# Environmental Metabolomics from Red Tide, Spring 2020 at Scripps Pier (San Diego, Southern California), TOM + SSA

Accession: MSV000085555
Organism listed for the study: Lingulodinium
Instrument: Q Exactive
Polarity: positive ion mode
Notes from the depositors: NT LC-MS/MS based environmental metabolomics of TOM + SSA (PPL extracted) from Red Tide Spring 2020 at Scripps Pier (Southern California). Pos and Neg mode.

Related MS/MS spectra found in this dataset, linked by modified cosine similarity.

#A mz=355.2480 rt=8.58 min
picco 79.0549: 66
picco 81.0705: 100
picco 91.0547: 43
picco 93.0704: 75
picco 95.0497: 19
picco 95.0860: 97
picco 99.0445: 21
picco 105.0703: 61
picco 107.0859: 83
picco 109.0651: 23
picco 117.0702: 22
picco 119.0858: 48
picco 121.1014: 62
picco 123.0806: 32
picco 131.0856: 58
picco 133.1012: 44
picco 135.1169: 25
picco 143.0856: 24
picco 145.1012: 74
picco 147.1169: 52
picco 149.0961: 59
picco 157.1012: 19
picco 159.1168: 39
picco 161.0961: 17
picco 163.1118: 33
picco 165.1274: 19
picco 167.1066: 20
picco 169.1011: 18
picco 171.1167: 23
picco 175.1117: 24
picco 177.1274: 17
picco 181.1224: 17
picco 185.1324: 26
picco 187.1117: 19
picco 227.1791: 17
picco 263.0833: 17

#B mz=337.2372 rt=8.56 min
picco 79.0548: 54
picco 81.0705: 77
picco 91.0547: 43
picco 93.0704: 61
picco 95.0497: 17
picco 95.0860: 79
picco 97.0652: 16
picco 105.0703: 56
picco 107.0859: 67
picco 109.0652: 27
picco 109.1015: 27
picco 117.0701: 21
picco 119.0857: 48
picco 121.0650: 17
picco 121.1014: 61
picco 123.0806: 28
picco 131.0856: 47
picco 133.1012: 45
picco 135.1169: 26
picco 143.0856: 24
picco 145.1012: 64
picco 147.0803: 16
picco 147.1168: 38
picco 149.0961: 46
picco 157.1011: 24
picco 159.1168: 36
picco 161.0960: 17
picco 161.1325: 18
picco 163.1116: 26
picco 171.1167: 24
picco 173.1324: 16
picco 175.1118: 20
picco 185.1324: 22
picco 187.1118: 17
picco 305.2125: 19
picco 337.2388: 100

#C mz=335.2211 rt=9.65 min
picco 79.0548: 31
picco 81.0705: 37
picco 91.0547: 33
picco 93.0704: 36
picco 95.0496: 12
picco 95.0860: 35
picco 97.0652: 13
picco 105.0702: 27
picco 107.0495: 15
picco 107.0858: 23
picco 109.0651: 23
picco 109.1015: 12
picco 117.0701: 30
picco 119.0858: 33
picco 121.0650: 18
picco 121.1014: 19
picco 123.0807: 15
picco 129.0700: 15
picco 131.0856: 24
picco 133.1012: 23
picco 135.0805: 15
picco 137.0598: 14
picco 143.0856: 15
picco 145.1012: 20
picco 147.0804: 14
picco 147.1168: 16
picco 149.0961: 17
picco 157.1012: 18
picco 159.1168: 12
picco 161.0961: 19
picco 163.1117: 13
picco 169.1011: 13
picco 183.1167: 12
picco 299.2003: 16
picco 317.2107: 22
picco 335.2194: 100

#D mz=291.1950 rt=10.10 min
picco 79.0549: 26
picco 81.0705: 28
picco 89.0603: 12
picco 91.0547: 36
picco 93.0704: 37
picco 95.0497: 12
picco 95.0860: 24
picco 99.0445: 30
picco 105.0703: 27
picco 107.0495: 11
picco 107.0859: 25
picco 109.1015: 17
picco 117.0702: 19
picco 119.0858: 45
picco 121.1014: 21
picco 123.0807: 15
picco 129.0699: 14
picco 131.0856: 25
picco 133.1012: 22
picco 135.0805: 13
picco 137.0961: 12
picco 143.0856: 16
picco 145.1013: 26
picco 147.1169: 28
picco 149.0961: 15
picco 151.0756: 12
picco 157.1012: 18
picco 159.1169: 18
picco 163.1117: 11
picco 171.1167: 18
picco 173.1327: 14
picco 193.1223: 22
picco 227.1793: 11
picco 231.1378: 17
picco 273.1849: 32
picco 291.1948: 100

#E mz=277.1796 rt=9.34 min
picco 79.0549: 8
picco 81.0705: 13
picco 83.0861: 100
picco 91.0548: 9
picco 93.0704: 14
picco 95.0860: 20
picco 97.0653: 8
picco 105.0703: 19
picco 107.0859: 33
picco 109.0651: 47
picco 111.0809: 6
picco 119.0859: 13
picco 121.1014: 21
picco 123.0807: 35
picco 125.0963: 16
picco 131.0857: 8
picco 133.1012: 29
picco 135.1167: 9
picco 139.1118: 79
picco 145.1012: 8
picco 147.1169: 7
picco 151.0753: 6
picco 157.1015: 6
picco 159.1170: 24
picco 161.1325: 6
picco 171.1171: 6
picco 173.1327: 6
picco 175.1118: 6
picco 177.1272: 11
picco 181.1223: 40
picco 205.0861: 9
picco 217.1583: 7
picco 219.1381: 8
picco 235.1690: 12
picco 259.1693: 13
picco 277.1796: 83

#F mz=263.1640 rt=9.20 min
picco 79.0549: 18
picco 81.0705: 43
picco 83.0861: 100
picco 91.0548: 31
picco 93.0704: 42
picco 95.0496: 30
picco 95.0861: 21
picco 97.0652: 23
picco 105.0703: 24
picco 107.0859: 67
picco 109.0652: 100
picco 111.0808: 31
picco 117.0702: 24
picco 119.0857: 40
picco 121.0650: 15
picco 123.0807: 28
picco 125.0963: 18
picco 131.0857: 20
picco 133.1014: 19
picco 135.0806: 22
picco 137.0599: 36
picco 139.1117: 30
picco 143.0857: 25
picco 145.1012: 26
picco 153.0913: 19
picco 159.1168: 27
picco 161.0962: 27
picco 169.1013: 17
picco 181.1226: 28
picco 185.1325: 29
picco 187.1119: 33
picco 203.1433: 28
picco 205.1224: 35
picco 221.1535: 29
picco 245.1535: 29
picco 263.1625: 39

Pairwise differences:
C - D: 44.0261 (+C2H4O)
C - F: 72.0571 (+C4H8O)
A - D: 64.0530 (+C2H8O2)
E - F: 14.0156 (+CH2)
A - B: 18.0108 (+H2O)

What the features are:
C: Formula C20H30O4, ion [M+H]+. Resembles 7-hydroxy-1,4a-dimethyl-9-oxo-7-propan-2-yl-2,3,4,4b,5,6,10,10a-octahydrophenanthrene-1-carboxylic acid (CC(C)C1(O)C=C2C(=O)CC3C(C)(C(=O)O)CCCC3(C)C2CC1) but not peak for peak; possibly an isomer. Belongs to Prenol lipids.
D: Composition C18H27O3+; not identified further.
F: Composition C16H23O3+; not identified further. (p = 1.00)
A: Ion C20H35O5+, likely [M+H]+ of C20H34O5; structure open. (p = 0.95)
E: Composition C17H25O3+; not identified further. (p = 1.00)
B: Composition C20H33O4+; not identified further.
